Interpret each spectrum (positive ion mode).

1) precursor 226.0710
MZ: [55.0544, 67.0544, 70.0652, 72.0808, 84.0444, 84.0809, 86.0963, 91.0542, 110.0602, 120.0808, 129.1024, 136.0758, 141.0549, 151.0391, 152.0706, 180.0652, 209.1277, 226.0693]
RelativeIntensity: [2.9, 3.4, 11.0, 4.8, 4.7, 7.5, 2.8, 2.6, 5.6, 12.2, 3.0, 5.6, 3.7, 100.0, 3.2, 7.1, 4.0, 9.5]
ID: C10H12NO5+; most likely C10H11NO5 as [M+H]+. No structure assigned. Likely class: Carboxylic acids and derivatives. Retention time: 1.9 min.
Chance of each structure for C10H11NO5 [M+H]+: 3-Methoxy-4-hydroxyhippuric acid, COc1cc(C(=O)NCC(=O)O)ccc1O, p=33%; not listed, p=67%
Assigned peaks: 70.0652 C4H8N+; 84.0444 C4H6NO+; 110.0602 C6H8NO+; 120.0808 C8H10N+; 136.0758 C8H10NO+ loss of C2H2O4; 151.0391 C8H7O3+ loss of C2H5NO2; 180.0652 C9H10NO3+ loss of CH2O2; 226.0693 precursor

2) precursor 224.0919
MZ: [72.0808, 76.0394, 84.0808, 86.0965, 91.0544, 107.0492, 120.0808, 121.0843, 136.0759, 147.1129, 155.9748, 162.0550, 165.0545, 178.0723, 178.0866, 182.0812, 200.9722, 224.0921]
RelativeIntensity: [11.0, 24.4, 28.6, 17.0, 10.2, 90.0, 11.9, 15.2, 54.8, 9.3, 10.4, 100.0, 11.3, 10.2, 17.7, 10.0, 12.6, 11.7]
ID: Composition C11H14NO4+; not identified further. Likely class: Carboxylic acids and derivatives. Possibly formed in the source. Retention time: 1.7 min.
Assigned peaks: 72.0808 C4H10N+; 76.0394 C2H6NO2+; 84.0808 C5H10N+; 91.0544 C7H7+; 107.0492 C7H7O+; 120.0808 C8H10N+; 136.0759 C8H10NO+ loss of C3H4O3; 162.0550 C9H8NO2+ loss of C2H6O2; 165.0545 C9H9O3+ loss of C2H5NO; 178.0866 C10H12NO2+ loss of CH2O2; 182.0812 C9H12NO3+ loss of C2H2O; 224.0921 precursor

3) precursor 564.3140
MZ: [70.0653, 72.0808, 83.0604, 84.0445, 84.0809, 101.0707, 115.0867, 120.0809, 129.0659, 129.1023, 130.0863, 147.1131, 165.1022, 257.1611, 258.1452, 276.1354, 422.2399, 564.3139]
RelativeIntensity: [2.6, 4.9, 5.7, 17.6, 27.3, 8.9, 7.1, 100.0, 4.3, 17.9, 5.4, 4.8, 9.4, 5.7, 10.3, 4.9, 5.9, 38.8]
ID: C26H42N7O7+; most likely C26H41N7O7 as [M+H]+. No structure assigned. Likely class: Polypeptides. Retention time: 1.2 min.
Chance of each structure for C26H41N7O7 [M+H]+: CC(N)C(=O)NC(C)C(=O)NC(Cc1ccccc1)C(=O)NC(CCC(N)=O)C(=O)NC(CCCCN)C(=O)O (in silico), p=21%; not listed, p=79%
Assigned peaks: 72.0808 C4H10N+; 83.0604 C4H7N2+; 84.0445 C4H6NO+; 84.0809 C5H10N+; 101.0707 C4H9N2O+; 115.0867 C5H11N2O+; 120.0809 C8H10N+; 129.0659 C5H9N2O2+; 129.1023 C6H13N2O+; 130.0863 C6H12NO2+; 147.1131 C6H15N2O2+; 165.1022 C9H13N2O+; 257.1611 C11H21N4O3+; 258.1452 C11H20N3O4+; 422.2399 C20H32N5O5+; 564.3139 precursor

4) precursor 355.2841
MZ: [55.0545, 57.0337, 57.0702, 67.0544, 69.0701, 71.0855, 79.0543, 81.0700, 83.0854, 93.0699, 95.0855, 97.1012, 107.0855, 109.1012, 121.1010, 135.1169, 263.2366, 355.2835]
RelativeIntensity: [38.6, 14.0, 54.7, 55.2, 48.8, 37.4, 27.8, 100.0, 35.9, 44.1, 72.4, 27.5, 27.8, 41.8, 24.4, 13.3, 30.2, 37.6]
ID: C21H39O4+; most likely C21H38O4 as [M+H]+. No structure assigned. Likely class: Fatty Acyls. Retention time: 0.2 min.
Assigned peaks: 55.0545 C4H7+; 57.0337 C3H5O+; 57.0702 C4H9+; 67.0544 C5H7+; 69.0701 C5H9+; 71.0855 C5H11+; 79.0543 C6H7+; 81.0700 C6H9+; 83.0854 C6H11+; 93.0699 C7H9+; 95.0855 C7H11+; 97.1012 C7H13+; 107.0855 C8H11+; 109.1012 C8H13+; 121.1010 C9H13+; 135.1169 C10H15+; 263.2366 C18H31O+ loss of C3H8O3; 355.2835 precursor

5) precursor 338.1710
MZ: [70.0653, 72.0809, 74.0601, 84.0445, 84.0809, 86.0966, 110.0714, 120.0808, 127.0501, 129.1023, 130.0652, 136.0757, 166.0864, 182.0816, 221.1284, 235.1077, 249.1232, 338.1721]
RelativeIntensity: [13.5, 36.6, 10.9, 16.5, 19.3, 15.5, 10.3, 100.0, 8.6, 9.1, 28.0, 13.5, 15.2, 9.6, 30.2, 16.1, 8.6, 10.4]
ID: C16H24N3O5+; most likely C16H23N3O5 as [M+H]+. No structure assigned. Retention time: 1.4 min.
Assigned peaks: 70.0653 C4H8N+; 72.0809 C4H10N+; 74.0601 C3H8NO+; 84.0445 C4H6NO+; 84.0809 C5H10N+; 86.0966 C5H12N+; 110.0714 C5H8N3+; 120.0808 C8H10N+; 127.0501 C5H7N2O2+; 129.1023 C6H13N2O+; 130.0652 C9H8N+; 136.0757 C8H10NO+; 166.0864 C9H12NO2+; 182.0816 C9H12NO3+; 221.1284 C12H17N2O2+; 235.1077 C12H15N2O3+; 249.1232 C13H17N2O3+ loss of C3H7NO2; 338.1721 precursor

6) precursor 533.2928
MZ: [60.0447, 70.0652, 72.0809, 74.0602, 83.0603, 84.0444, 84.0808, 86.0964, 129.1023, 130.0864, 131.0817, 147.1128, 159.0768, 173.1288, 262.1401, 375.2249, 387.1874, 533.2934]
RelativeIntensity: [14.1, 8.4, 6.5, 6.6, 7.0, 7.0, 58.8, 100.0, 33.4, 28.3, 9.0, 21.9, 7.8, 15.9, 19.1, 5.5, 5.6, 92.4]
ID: C22H41N6O9+; most likely C22H40N6O9 as [M+H]+. No structure assigned. Retention time: 0.6 min.
Chance of each structure for C22H40N6O9 [M+H]+: CC(C)CC(NC(=O)C(CO)NC(=O)C(C)N)C(=O)NC(CC(=O)O)C(=O)NC(CCCCN)C(=O)O (in silico), p=15%; not listed, p=85%
Assigned peaks: 60.0447 C2H6NO+; 70.0652 C4H8N+; 72.0809 C4H10N+; 74.0602 C3H8NO+; 83.0603 C4H7N2+; 84.0444 C4H6NO+; 84.0808 C5H10N+; 86.0964 C5H12N+; 129.1023 C6H13N2O+; 130.0864 C6H12NO2+; 131.0817 C5H11N2O2+; 147.1128 C6H15N2O2+; 159.0768 C6H11N2O3+; 173.1288 C8H17N2O2+; 262.1401 C10H20N3O5+; 375.2249 C16H31N4O6+; 387.1874 C16H27N4O7+; 533.2934 precursor

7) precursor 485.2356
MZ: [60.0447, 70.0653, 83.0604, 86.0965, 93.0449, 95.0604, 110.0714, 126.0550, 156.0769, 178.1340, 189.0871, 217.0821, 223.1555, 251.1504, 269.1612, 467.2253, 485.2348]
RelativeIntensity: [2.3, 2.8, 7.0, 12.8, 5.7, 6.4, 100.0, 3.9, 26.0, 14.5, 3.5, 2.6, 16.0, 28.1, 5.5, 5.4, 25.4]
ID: C20H33N6O8+; most likely C20H32N6O8 as [M+H]+. No structure assigned. Likely class: Polypeptides. Retention time: 0.5 min.
Chance of each structure for C20H32N6O8 [M+H]+: CC(C)CC(NC(=O)C(N)Cc1cnc[nH]1)C(=O)NC(C(=O)NC(CC(=O)O)C(=O)O)C(C)O (in silico), p=9%; CCC(C)C(NC(=O)C(N)Cc1cnc[nH]1)C(=O)NC(C(=O)NC(CC(=O)O)C(=O)O)C(C)O (in silico), p=4%; not listed, p=87%
Assigned peaks: 83.0604 C4H7N2+; 86.0965 C5H12N+; 93.0449 C5H5N2+; 95.0604 C5H7N2+; 110.0714 C5H8N3+; 156.0769 C6H10N3O2+; 178.1340 C10H16N3+; 223.1555 C11H19N4O+; 251.1504 C12H19N4O2+; 269.1612 C12H21N4O3+; 467.2253 C20H31N6O7+ loss of H2O; 485.2348 precursor

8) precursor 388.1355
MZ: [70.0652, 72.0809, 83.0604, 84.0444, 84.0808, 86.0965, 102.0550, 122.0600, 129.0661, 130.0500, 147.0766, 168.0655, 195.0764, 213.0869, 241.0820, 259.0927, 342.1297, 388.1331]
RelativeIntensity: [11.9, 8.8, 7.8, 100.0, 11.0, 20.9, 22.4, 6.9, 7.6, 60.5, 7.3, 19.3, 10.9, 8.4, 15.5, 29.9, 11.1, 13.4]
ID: Composition C15H22N3O9+; not identified further. Likely class: Carboxylic acids and derivatives. Retention time: 0.8 min.
Assigned peaks: 70.0652 C4H8N+; 72.0809 C4H10N+; 83.0604 C4H7N2+; 84.0444 C4H6NO+; 84.0808 C5H10N+; 86.0965 C5H12N+; 102.0550 C4H8NO2+; 122.0600 C7H8NO+; 129.0661 C5H9N2O2+; 130.0500 C5H8NO3+; 147.0766 C5H11N2O3+; 168.0655 C8H10NO3+; 195.0764 C9H11N2O3+; 213.0869 C9H13N2O4+; 241.0820 C10H13N2O5+; 259.0927 C10H15N2O6+; 342.1297 C14H20N3O7+ loss of CH2O2; 388.1331 precursor

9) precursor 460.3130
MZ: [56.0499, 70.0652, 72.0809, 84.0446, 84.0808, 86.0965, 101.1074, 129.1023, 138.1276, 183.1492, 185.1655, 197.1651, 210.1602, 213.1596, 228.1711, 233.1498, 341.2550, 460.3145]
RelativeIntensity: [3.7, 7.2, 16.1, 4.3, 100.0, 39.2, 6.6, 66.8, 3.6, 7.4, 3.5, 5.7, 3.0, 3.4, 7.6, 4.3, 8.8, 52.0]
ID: C21H42N5O6+; most likely C21H41N5O6 as [M+H]+. No structure assigned. Retention time: 1.1 min.
Chance of each structure for C21H41N5O6 [M+H]+: CC(C)CC(NC(=O)C(NC(=O)C(N)CCCCN)C(C)C)C(=O)NC(C(=O)O)C(C)O (in silico), p=8%; CCC(C)C(NC(=O)C(NC(=O)C(N)CCCCN)C(C)C)C(=O)NC(C(=O)O)C(C)O (in silico), p=3%; not listed, p=89%
Assigned peaks: 70.0652 C4H8N+; 72.0809 C4H10N+; 84.0446 C4H6NO+; 84.0808 C5H10N+; 86.0965 C5H12N+; 101.1074 C5H13N2+; 129.1023 C6H13N2O+; 183.1492 C10H19N2O+; 197.1651 C11H21N2O+; 228.1711 C11H22N3O2+; 233.1498 C10H21N2O4+; 341.2550 C17H33N4O3+; 460.3145 precursor

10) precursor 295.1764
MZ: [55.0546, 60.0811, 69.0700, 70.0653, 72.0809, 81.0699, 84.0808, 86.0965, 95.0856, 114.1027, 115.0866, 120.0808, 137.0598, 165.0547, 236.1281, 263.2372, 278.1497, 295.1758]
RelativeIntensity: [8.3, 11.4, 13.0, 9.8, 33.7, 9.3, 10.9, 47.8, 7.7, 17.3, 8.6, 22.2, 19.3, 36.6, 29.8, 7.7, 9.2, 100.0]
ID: C14H23N4O3+; most likely C14H22N4O3 as [M+H]+. No structure assigned. Retention time: 1.3 min.
Chance of each structure for C14H22N4O3 [M+H]+: N=C(N)NCCCCNC(=O)CCc1cc(O)cc(O)c1 (in silico), p=17%; not listed, p=83%
Assigned peaks: 55.0546 C4H7+; 60.0811 C3H10N+; 69.0700 C5H9+; 70.0653 C4H8N+; 72.0809 C4H10N+; 81.0699 C6H9+; 84.0808 C5H10N+; 86.0965 C5H12N+; 95.0856 C7H11+; 114.1027 C5H12N3+; 115.0866 C5H11N2O+; 120.0808 C8H10N+; 137.0598 C8H9O2+; 165.0547 C9H9O3+; 236.1281 C13H18NO3+ loss of CH5N3; 278.1497 C14H20N3O3+ loss of NH3; 295.1758 precursor

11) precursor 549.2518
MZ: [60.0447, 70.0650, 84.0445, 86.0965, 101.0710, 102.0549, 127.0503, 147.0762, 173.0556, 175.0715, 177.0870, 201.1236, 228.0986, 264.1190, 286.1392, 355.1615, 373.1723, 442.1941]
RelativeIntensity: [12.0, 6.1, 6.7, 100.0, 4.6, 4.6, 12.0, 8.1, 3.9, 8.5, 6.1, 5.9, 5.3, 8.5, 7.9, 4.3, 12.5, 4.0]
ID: C21H37N6O11+; most likely C21H36N6O11 as [M+H]+. No structure assigned. Likely class: Polypeptides. Retention time: 2.1 min.
Assigned peaks: 60.0447 C2H6NO+; 70.0650 C4H8N+; 84.0445 C4H6NO+; 86.0965 C5H12N+; 101.0710 C4H9N2O+; 102.0549 C4H8NO2+; 127.0503 C5H7N2O2+; 147.0762 C5H11N2O3+; 175.0715 C6H11N2O4+; 177.0870 C6H13N2O4+; 201.1236 C9H17N2O3+; 228.0986 C9H14N3O4+; 264.1190 C9H18N3O6+; 286.1392 C12H20N3O5+; 355.1615 C15H23N4O6+; 373.1723 C15H25N4O7+

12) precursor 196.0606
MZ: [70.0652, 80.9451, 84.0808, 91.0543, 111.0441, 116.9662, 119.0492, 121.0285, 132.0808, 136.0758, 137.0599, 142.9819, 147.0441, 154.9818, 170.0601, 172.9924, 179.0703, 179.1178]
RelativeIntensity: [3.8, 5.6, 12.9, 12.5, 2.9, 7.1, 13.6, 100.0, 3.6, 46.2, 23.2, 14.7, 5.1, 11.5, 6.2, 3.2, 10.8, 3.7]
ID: C9H10NO4+; most likely C9H9NO4 as [M+H]+. No structure assigned. Retention time: 1.0 min.
Chance of each structure for C9H9NO4 [M+H]+: 4-Hydroxyhippuric acid, O=C(O)CNC(=O)c1ccc(O)cc1, p=9%; m-Hydroxyhippuric acid, O=C(O)CNC(=O)c1cccc(O)c1, p=8%; Salicyluric acid, O=C(O)CNC(=O)c1ccccc1O, p=5%; not listed, p=78%
Assigned peaks: 91.0543 C7H7+; 119.0492 C8H7O+ loss of CH3NO3; 121.0285 C7H5O2+ loss of C2H5NO2; 137.0599 C8H9O2+ loss of CHNO2

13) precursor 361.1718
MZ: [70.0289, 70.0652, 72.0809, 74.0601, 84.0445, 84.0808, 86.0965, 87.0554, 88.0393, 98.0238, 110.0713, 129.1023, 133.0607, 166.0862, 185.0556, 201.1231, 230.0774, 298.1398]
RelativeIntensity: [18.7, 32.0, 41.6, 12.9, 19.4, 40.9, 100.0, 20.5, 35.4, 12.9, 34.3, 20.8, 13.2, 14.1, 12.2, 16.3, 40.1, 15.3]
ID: C14H25N4O7+; most likely C14H24N4O7 as [M+H]+. No structure assigned. Retention time: 0.7 min.
Assigned peaks: 70.0289 C3H4NO+; 70.0652 C4H8N+; 72.0809 C4H10N+; 74.0601 C3H8NO+; 84.0445 C4H6NO+; 84.0808 C5H10N+; 86.0965 C5H12N+; 87.0554 C3H7N2O+; 88.0393 C3H6NO2+; 98.0238 C4H4NO2+; 110.0713 C5H8N3+; 129.1023 C6H13N2O+; 133.0607 C4H9N2O3+; 166.0862 C9H12NO2+; 185.0556 C7H9N2O4+; 201.1231 C9H17N2O3+; 230.0774 C8H12N3O5+; 298.1398 C13H20N3O5+ loss of CH5NO2

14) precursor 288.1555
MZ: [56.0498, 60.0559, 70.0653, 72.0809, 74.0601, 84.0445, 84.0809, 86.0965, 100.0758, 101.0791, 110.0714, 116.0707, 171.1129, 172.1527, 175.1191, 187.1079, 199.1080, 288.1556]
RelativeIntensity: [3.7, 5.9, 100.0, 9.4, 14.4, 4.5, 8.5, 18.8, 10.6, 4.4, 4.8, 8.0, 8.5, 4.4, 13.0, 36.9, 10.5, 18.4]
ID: C12H22N3O5+; most likely C12H21N3O5 as [M+H]+. No structure assigned. Retention time: 0.4 min.
Assigned peaks: 70.0653 C4H8N+; 72.0809 C4H10N+; 74.0601 C3H8NO+; 84.0445 C4H6NO+; 84.0809 C5H10N+; 86.0965 C5H12N+; 100.0758 C5H10NO+; 110.0714 C5H8N3+; 116.0707 C5H10NO2+; 171.1129 C8H15N2O2+; 187.1079 C8H15N2O3+; 199.1080 C9H15N2O3+ loss of C3H7NO2; 288.1556 precursor

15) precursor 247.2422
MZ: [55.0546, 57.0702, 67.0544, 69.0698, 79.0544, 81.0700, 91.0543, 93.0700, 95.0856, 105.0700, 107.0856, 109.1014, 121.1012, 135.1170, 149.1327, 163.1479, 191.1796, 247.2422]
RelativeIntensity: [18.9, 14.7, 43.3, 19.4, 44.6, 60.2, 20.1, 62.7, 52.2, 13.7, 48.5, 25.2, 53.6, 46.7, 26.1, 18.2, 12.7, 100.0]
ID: Formula only (level 4): ion C18H31+; adduct uncertain. Retention time: 0.2 min.
Assigned peaks: 55.0546 C4H7+; 57.0702 C4H9+; 67.0544 C5H7+; 69.0698 C5H9+; 79.0544 C6H7+; 81.0700 C6H9+; 91.0543 C7H7+; 93.0700 C7H9+; 95.0856 C7H11+; 105.0700 C8H9+; 107.0856 C8H11+; 109.1014 C8H13+; 121.1012 C9H13+; 135.1170 C10H15+; 149.1327 C11H17+ loss of C7H14; 163.1479 C12H19+ loss of C6H12; 191.1796 C14H23+ loss of C4H8; 247.2422 precursor

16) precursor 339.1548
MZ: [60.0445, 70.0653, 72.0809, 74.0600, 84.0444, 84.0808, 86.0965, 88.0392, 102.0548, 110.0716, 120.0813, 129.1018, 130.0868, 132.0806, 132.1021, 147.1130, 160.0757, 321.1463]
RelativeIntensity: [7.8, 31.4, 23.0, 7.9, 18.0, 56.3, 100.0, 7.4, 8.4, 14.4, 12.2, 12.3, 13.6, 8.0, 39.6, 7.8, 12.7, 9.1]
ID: Tentative composition C16H23N2O6+. Likely class: Carboxylic acids and derivatives. Retention time: 0.9 min.
Assigned peaks: 60.0445 C2H6NO+; 70.0653 C4H8N+; 72.0809 C4H10N+; 74.0600 C3H8NO+; 84.0444 C4H6NO+; 84.0808 C5H10N+; 86.0965 C5H12N+; 88.0392 C3H6NO2+; 102.0548 C4H8NO2+; 120.0813 C8H10N+; 129.1018 C6H13N2O+; 130.0868 C6H12NO2+; 132.0806 C9H10N+; 132.1021 C6H14NO2+; 147.1130 C6H15N2O2+; 160.0757 C10H10NO+

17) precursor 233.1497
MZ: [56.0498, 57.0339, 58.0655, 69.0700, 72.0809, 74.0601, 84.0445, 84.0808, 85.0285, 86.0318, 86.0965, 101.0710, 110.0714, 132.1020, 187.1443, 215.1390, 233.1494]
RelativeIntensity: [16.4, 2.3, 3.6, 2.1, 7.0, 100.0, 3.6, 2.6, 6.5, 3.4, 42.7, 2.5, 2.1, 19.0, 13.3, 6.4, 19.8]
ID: Composition C10H21N2O4+; not identified further. Likely class: Carboxylic acids and derivatives. Retention time: 1.2 min.
Assigned peaks: 56.0498 C3H6N+; 72.0809 C4H10N+; 74.0601 C3H8NO+; 85.0285 C4H5O2+; 86.0965 C5H12N+; 132.1020 C6H14NO2+; 187.1443 C9H19N2O2+ loss of CH2O2; 215.1390 C10H19N2O3+ loss of H2O; 233.1494 precursor

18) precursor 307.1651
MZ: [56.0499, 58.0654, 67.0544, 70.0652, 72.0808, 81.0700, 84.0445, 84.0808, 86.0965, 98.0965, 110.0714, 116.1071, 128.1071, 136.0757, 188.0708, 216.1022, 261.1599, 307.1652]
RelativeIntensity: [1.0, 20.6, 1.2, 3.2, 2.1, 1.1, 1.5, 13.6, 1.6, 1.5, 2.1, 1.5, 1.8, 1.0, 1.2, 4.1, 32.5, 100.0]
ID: Composition C16H23N2O4+; not identified further. Retention time: 1.3 min.
Assigned peaks: 58.0654 C3H8N+; 70.0652 C4H8N+; 72.0808 C4H10N+; 84.0445 C4H6NO+; 84.0808 C5H10N+; 86.0965 C5H12N+; 98.0965 C6H12N+; 116.1071 C6H14NO+; 128.1071 C7H14NO+; 216.1022 C13H14NO2+ loss of C3H9NO2; 261.1599 C15H21N2O2+ loss of CH2O2; 307.1652 precursor

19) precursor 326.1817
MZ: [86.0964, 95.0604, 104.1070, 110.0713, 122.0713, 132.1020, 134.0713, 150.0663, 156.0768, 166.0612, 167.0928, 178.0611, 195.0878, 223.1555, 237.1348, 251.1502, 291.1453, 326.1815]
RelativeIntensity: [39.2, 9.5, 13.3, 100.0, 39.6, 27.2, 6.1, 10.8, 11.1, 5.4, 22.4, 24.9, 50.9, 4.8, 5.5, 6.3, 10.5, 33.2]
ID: C14H24N5O4+; most likely C14H23N5O4 as [M+H]+. No structure assigned. Likely class: Polypeptides. Retention time: 0.4 min.
Assigned peaks: 86.0964 C5H12N+; 95.0604 C5H7N2+; 104.1070 C5H14NO+; 110.0713 C5H8N3+; 122.0713 C6H8N3+; 132.1020 C6H14NO2+; 134.0713 C7H8N3+; 150.0663 C7H8N3O+; 156.0768 C6H10N3O2+; 166.0612 C7H8N3O2+; 167.0928 C7H11N4O+; 178.0611 C8H8N3O2+; 195.0878 C8H11N4O2+; 223.1555 C11H19N4O+; 237.1348 C11H17N4O2+ loss of C3H7NO2; 251.1502 C12H19N4O2+ loss of C2H5NO2; 291.1453 C14H19N4O3+ loss of H2O + NH3; 326.1815 precursor

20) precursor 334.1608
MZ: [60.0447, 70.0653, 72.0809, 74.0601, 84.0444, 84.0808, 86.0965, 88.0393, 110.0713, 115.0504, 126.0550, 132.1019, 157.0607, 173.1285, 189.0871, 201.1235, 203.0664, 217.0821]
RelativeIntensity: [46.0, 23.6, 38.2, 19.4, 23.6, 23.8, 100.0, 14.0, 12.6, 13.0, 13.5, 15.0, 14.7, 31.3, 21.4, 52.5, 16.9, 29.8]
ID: C13H24N3O7+; most likely C13H23N3O7 as [M+H]+. No structure assigned. Retention time: 0.6 min.
Chance of each structure for C13H23N3O7 [M+H]+: Ser-Glu-Val, CC(C)C(NC(=O)C(CCC(=O)O)NC(=O)C(N)CO)C(=O)O, p=11%; Glu-Val-Ser, CC(C)C(NC(=O)C(N)CCC(=O)O)C(=O)NC(CO)C(=O)O, p=3%; not listed, p=86%
Assigned peaks: 60.0447 C2H6NO+; 70.0653 C4H8N+; 72.0809 C4H10N+; 74.0601 C3H8NO+; 84.0444 C4H6NO+; 84.0808 C5H10N+; 86.0965 C5H12N+; 88.0393 C3H6NO2+; 110.0713 C5H8N3+; 115.0504 C4H7N2O2+; 126.0550 C6H8NO2+; 132.1019 C6H14NO2+; 157.0607 C6H9N2O3+; 173.1285 C8H17N2O2+; 189.0871 C7H13N2O4+; 201.1235 C9H17N2O3+; 203.0664 C7H11N2O5+; 217.0821 C8H13N2O5+

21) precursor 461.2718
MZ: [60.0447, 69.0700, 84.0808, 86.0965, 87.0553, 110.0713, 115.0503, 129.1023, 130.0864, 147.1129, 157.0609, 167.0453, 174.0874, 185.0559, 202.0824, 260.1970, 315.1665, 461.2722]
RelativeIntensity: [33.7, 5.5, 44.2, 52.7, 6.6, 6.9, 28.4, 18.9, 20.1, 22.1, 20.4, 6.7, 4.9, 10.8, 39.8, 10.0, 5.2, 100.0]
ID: C19H37N6O7+; most likely C19H36N6O7 as [M+H]+. No structure assigned. Likely class: Polypeptides. Retention time: 0.4 min.
Assigned peaks: 60.0447 C2H6NO+; 69.0700 C5H9+; 84.0808 C5H10N+; 86.0965 C5H12N+; 87.0553 C3H7N2O+; 110.0713 C5H8N3+; 115.0503 C4H7N2O2+; 129.1023 C6H13N2O+; 130.0864 C6H12NO2+; 147.1129 C6H15N2O2+; 157.0609 C6H9N2O3+; 167.0453 C7H7N2O3+; 174.0874 C6H12N3O3+; 185.0559 C7H9N2O4+; 202.0824 C7H12N3O4+; 260.1970 C12H26N3O3+; 315.1665 C13H23N4O5+; 461.2722 precursor

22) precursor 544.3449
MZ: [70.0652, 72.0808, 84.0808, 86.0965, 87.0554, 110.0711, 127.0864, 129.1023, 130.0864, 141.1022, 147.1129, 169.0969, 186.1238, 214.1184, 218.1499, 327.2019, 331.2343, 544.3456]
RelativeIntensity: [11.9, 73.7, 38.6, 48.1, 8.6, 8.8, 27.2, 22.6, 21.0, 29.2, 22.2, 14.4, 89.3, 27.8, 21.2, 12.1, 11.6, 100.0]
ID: C24H46N7O7+; most likely C24H45N7O7 as [M+H]+. No structure assigned. Likely class: Carboxylic acids and derivatives. Retention time: 1.2 min.
Chance of each structure for C24H45N7O7 [M+H]+: CCC(C)C(NC(=O)C(NC(=O)C(N)CC(N)=O)C(C)C)C(=O)NC(C)C(=O)NC(CCCCN)C(=O)O (in silico), p=11%; not listed, p=89%
Assigned peaks: 70.0652 C4H8N+; 72.0808 C4H10N+; 84.0808 C5H10N+; 86.0965 C5H12N+; 87.0554 C3H7N2O+; 110.0711 C5H8N3+; 127.0864 C6H11N2O+; 129.1023 C6H13N2O+; 130.0864 C6H12NO2+; 141.1022 C7H13N2O+; 147.1129 C6H15N2O2+; 169.0969 C8H13N2O2+; 186.1238 C8H16N3O2+; 214.1184 C9H16N3O3+; 218.1499 C9H20N3O3+; 327.2019 C15H27N4O4+; 331.2343 C15H31N4O4+; 544.3456 precursor

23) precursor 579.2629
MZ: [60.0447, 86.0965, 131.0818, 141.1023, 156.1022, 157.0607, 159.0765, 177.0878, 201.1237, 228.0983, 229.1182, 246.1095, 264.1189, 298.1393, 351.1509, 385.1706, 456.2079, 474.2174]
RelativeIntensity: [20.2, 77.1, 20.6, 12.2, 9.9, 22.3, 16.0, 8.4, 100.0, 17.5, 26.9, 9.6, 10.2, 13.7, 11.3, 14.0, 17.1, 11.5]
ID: C22H39N6O12+; most likely C22H38N6O12 as [M+H]+. No structure assigned. Likely class: Polypeptides. Retention time: 1.4 min.
Assigned peaks: 60.0447 C2H6NO+; 86.0965 C5H12N+; 131.0818 C5H11N2O2+; 141.1023 C7H13N2O+; 156.1022 C8H14NO2+; 157.0607 C6H9N2O3+; 159.0765 C6H11N2O3+; 201.1237 C9H17N2O3+; 228.0983 C9H14N3O4+; 229.1182 C10H17N2O4+; 264.1189 C9H18N3O6+; 298.1393 C13H20N3O5+; 351.1509 C12H23N4O8+

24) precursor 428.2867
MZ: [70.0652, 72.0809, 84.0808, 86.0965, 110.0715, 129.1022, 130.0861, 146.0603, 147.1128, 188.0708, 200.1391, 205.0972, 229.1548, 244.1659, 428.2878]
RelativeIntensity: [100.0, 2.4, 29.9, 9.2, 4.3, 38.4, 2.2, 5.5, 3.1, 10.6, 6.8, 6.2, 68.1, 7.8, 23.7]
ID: C20H38N5O5+; most likely C20H37N5O5 as [M+H]+. No structure assigned. Retention time: 1.2 min.
Assigned peaks: 70.0652 C4H8N+; 84.0808 C5H10N+; 86.0965 C5H12N+; 110.0715 C5H8N3+; 129.1022 C6H13N2O+; 146.0603 C9H8NO+; 188.0708 C11H10NO2+; 200.1391 C9H18N3O2+; 205.0972 C11H13N2O2+; 229.1548 C11H21N2O3+; 244.1659 C11H22N3O3+; 428.2878 precursor

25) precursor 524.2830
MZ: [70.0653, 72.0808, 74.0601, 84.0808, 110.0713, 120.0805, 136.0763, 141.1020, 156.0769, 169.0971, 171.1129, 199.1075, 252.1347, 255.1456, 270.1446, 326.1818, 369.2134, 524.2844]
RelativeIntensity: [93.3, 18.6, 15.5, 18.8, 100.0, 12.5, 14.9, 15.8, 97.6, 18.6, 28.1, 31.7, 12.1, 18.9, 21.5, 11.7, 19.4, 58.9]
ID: C23H38N7O7+; most likely C23H37N7O7 as [M+H]+. No structure assigned. Likely class: Polypeptides. Retention time: 0.8 min.
Chance of each structure for C23H37N7O7 [M+H]+: CC(NC(=O)C1CCCN1C(=O)C(N)C(C)O)C(=O)NC(C(=O)NC(Cc1cnc[nH]1)C(=O)O)C(C)C (in silico), p=18%; not listed, p=82%
Assigned peaks: 70.0653 C4H8N+; 72.0808 C4H10N+; 74.0601 C3H8NO+; 84.0808 C5H10N+; 110.0713 C5H8N3+; 120.0805 C8H10N+; 136.0763 C8H10NO+; 141.1020 C7H13N2O+; 156.0769 C6H10N3O2+; 169.0971 C8H13N2O2+; 171.1129 C8H15N2O2+; 199.1075 C9H15N2O3+; 252.1347 C12H18N3O3+; 255.1456 C11H19N4O3+; 270.1446 C12H20N3O4+; 326.1818 C14H24N5O4+; 369.2134 C17H29N4O5+; 524.2844 precursor

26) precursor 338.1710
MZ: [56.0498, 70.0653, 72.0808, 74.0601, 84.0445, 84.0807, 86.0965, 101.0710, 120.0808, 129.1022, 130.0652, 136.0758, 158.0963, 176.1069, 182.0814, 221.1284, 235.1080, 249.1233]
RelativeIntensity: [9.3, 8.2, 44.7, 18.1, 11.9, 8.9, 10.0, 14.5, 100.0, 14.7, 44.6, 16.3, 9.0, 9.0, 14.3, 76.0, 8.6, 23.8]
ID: C16H24N3O5+; most likely C16H23N3O5 as [M+H]+. No structure assigned. Retention time: 2.1 min.
Assigned peaks: 56.0498 C3H6N+; 70.0653 C4H8N+; 72.0808 C4H10N+; 74.0601 C3H8NO+; 84.0445 C4H6NO+; 84.0807 C5H10N+; 86.0965 C5H12N+; 101.0710 C4H9N2O+; 120.0808 C8H10N+; 129.1022 C6H13N2O+; 130.0652 C9H8N+; 136.0758 C8H10NO+; 158.0963 C11H12N+; 176.1069 C11H14NO+; 182.0814 C9H12NO3+; 221.1284 C12H17N2O2+; 235.1080 C12H15N2O3+; 249.1233 C13H17N2O3+ loss of C3H7NO2

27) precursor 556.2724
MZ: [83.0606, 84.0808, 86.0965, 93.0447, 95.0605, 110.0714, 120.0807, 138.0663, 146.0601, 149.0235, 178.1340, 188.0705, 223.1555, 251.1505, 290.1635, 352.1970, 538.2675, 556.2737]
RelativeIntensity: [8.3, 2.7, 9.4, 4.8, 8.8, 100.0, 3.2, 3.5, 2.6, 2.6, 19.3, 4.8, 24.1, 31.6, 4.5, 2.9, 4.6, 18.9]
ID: C23H38N7O9+; most likely C23H37N7O9 as [M+H]+. No structure assigned. Likely class: Polypeptides. Retention time: 1.0 min.
Assigned peaks: 83.0606 C4H7N2+; 86.0965 C5H12N+; 93.0447 C5H5N2+; 95.0605 C5H7N2+; 110.0714 C5H8N3+; 178.1340 C10H16N3+; 188.0705 C11H10NO2+; 223.1555 C11H19N4O+; 251.1505 C12H19N4O2+; 556.2737 precursor

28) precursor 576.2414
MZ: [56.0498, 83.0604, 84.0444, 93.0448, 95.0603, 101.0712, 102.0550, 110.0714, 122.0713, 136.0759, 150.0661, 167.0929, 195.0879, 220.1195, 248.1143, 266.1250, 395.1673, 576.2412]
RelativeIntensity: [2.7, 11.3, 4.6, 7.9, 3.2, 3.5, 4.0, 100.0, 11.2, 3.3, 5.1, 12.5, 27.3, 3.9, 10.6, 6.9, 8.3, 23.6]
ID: C25H34N7O9+; most likely C25H33N7O9 as [M+H]+. No structure assigned. Likely class: Polypeptides. Retention time: 0.8 min.
Chance of each structure for C25H33N7O9 [M+H]+: CC(NC(=O)CNC(=O)C(N)Cc1cnc[nH]1)C(=O)NC(CCC(=O)O)C(=O)NC(Cc1ccc(O)cc1)C(=O)O (in silico), p=18%; not listed, p=82%
Assigned peaks: 83.0604 C4H7N2+; 84.0444 C4H6NO+; 93.0448 C5H5N2+; 110.0714 C5H8N3+; 122.0713 C6H8N3+; 150.0661 C7H8N3O+; 167.0929 C7H11N4O+; 195.0879 C8H11N4O2+; 248.1143 C11H14N5O2+; 266.1250 C11H16N5O3+; 395.1673 C16H23N6O6+; 576.2412 precursor

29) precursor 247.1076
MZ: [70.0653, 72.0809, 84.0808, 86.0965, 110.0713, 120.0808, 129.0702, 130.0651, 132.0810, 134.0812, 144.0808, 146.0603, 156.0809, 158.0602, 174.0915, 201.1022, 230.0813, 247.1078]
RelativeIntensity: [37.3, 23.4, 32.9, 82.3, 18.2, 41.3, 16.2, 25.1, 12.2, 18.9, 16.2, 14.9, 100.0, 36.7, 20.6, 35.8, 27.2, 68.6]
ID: Composition C13H15N2O3+; not identified further. Retention time: 2.1 min.
Assigned peaks: 70.0653 C4H8N+; 72.0809 C4H10N+; 84.0808 C5H10N+; 120.0808 C8H10N+; 129.0702 C10H9+; 130.0651 C9H8N+; 132.0810 C9H10N+; 144.0808 C10H10N+; 146.0603 C9H8NO+; 156.0809 C11H10N+ loss of C2H5NO3; 158.0602 C10H8NO+ loss of C3H7NO2; 174.0915 C11H12NO+ loss of C2H3NO2; 201.1022 C12H13N2O+ loss of CH2O2; 230.0813 C13H12NO3+ loss of NH3; 247.1078 precursor

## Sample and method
Organism: Mus musculus
Acquired on: Q Exactive
Method: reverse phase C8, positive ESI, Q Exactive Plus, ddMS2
Treatment: Trypanosoma cruzi infection
Time: 12 days post infection
Material: colon contents
Study: Mice GIMap Large-Intestine Positive
